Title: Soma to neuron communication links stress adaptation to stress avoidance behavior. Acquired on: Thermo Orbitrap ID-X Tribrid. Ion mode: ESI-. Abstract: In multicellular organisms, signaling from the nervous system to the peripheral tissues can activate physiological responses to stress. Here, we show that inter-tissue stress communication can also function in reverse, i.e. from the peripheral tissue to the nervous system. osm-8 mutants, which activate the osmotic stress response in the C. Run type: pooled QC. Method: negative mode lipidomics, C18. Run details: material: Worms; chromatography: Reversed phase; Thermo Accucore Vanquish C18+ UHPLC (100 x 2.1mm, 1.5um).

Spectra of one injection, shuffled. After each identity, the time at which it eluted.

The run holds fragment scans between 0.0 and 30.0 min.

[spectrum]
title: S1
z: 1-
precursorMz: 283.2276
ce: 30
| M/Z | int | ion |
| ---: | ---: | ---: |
| 57.0345 | 100.0 | C3H5O- |
| 83.0499 | 88.2 | C5H7O- |
| 239.1654 | 68.7 | C14H23O3- |
ID: The ion is C17H31O3-. RT = 11.1 min.
Possible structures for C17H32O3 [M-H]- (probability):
  6-oxoheptadecanoic acid, CCCCCCCCCCCC(=O)CCCCC(=O)O: 0.10
  none of these: 0.90

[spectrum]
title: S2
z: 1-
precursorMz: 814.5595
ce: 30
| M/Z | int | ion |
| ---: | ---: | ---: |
| 156.8956 | 8.3 |  |
| 223.1693 | 8.5 | C14H23O2- |
| 236.2562 | 8.0 |  |
| 238.1129 | 8.8 |  |
| 267.2331 | 45.2 | C17H31O2- |
| 279.2330 | 100.0 | C18H31O2- |
| 280.2362 | 9.4 |  |
| 492.3076 | 10.0 |  |
| 754.5404 | 22.9 | C42H77NO8P- |
| 814.5651 | 10.0 | C44H81NO10P- precursor |
ID: [M+HCOO]- of PC 17:1_18:2, C43H80NO8P (rule-based lipid annotation). Chain lengths come from the fragments; sn-positions and double-bond positions are open. RT = 10.6 min

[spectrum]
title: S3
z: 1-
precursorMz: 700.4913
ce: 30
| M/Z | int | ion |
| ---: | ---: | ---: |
| 78.9595 | 1.3 |  |
| 128.9065 | 1.2 |  |
| 140.0119 | 6.4 | C2H7NO4P- |
| 195.1768 | 1.2 |  |
| 196.0388 | 5.4 | C5H11NO5P- |
| 239.2013 | 18.4 | C15H27O2- |
| 239.2293 | 1.3 |  |
| 241.2169 | 10.0 | C15H29O2- |
| 253.1889 | 1.1 |  |
| 253.2171 | 100.0 | C16H29O2- |
| 254.2207 | 6.3 |  |
| 255.2333 | 5.0 | C16H31O2- |
| 265.2168 | 11.2 | C17H29O2- |
| 267.1959 | 2.5 |  |
| 267.2021 | 1.4 |  |
| 267.2329 | 76.8 | C17H31O2- |
| 267.2704 | 1.7 |  |
| 268.2356 | 6.0 |  |
| 269.2488 | 1.6 |  |
| 279.2327 | 31.9 | C18H31O2- |
| 280.2377 | 2.0 |  |
| 281.2486 | 30.0 | C18H33O2- |
| 282.2516 | 2.6 |  |
| 438.2607 | 1.1 |  |
| 446.2623 | 1.2 |  |
| 450.2626 | 1.9 |  |
| 464.2791 | 3.3 |  |
| 700.4915 | 13.6 | C38H71NO8P- precursor |
ID: Head-group and chain ions give phosphatidylethanolamine: PE 16:1_17:1, C38H72NO8P, [M-H]-. Double-bond positions are not determined. RT = 10.8 min

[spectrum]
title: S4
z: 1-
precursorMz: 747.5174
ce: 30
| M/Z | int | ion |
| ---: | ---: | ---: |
| 101.0648 | 12.3 |  |
| 143.8433 | 12.1 |  |
| 152.9971 | 26.9 |  |
| 168.8999 | 12.1 |  |
| 255.2346 | 51.6 |  |
| 267.2332 | 68.5 | C17H31O2- |
| 269.2499 | 44.7 |  |
| 281.2485 | 100.0 | C18H33O2- |
| 379.1853 | 13.5 |  |
| 395.8304 | 12.9 |  |
| 556.3999 | 13.3 |  |
| 747.5183 | 92.9 | C40H76O10P- precursor |
ID: PG 17:0_17:1, C40H77O10P, [M-H]-; phosphatidylglycerol (or its isomer BMP) by its class-specific fragments. RT = 10.8 min

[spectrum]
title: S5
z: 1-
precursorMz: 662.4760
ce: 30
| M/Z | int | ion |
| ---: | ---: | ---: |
| 140.0134 | 3.2 |  |
| 196.0390 | 3.7 |  |
| 227.2016 | 100.0 | C14H27O2- |
| 255.2328 | 64.5 | C16H31O2- |
| 375.6599 | 2.7 |  |
| 662.4780 | 7.8 | C35H69NO8P- precursor |
ID: Lipid: PE 14:0_16:0 (C35H70NO8P, [M-H]-). Branching and the place of the chain on the backbone are not determined. RT = 11.2 min

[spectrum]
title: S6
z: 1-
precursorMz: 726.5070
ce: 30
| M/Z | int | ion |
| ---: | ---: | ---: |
| 140.0117 | 4.6 | C2H7NO4P- |
| 196.0379 | 2.8 |  |
| 265.2171 | 1.6 |  |
| 267.2329 | 53.9 | C17H31O2- |
| 268.2364 | 3.1 |  |
| 269.2485 | 2.5 |  |
| 277.2172 | 6.3 | C18H29O2- |
| 279.2329 | 100.0 | C18H31O2- |
| 280.2363 | 6.3 |  |
| 464.2785 | 4.0 | C22H43NO7P- |
| 476.2785 | 1.5 |  |
| 726.5079 | 10.8 | C40H73NO8P- precursor |
ID: [M-H]- of PE 17:1_18:2, C40H74NO8P (rule-based lipid annotation). Double-bond positions are not determined. RT = 11.3 min

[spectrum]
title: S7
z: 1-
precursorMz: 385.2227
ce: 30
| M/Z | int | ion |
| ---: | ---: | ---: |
| 59.0139 | 100.0 | C2H3O2- |
| 113.0613 | 61.1 | C6H9O2- |
| 115.9553 | 35.1 |  |
| 142.9251 | 32.9 |  |
| 163.9425 | 34.5 |  |
ID: The ion is C20H33O7-. RT = 11.3 min

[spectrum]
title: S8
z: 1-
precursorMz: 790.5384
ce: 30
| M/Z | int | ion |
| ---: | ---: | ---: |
| 303.2318 | 55.4 |  |
| 305.2483 | 100.0 | C20H33O2- |
| 306.2532 | 14.3 |  |
| 307.2645 | 23.4 | C20H35O2- |
| 790.5458 | 10.5 | C45H77NO8P- precursor |
ID: Likely formula C45H78NO8P ([M-H]-, ion C45H77NO8P-). Likely class: Glycerophospholipids. RT = 11.6 min

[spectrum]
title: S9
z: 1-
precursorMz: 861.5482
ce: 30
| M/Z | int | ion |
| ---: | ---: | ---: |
| 241.0120 | 37.3 | C6H10O8P- |
| 279.2339 | 29.8 |  |
| 283.2655 | 20.5 |  |
| 419.2593 | 15.4 | C28H35O3- |
| 861.5538 | 100.0 | C45H82O13P- precursor |
ID: Likely formula C45H83O13P ([M-H]-, ion C45H82O13P-). RT = 11.0 min

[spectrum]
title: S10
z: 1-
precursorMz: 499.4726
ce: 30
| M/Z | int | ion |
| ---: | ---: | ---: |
| 59.0137 | 100.0 | C2H3O2- |
| 70.9405 | 14.5 |  |
| 154.1089 | 13.2 |  |
| 303.2451 | 13.1 |  |
ID: The ion is C31H63O4-. RT = 10.6 min

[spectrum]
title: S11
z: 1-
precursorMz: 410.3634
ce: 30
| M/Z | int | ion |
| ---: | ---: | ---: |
| 67.9788 | 8.9 |  |
| 109.9918 | 8.0 |  |
| 293.2490 | 8.4 | C19H33O2- |
| 337.3492 | 32.9 |  |
| 382.3696 | 100.0 | C24H48NO2- |
| 410.3592 | 12.7 | C25H48NO3- precursor |
ID: The ion is C25H48NO3-. RT = 10.6 min
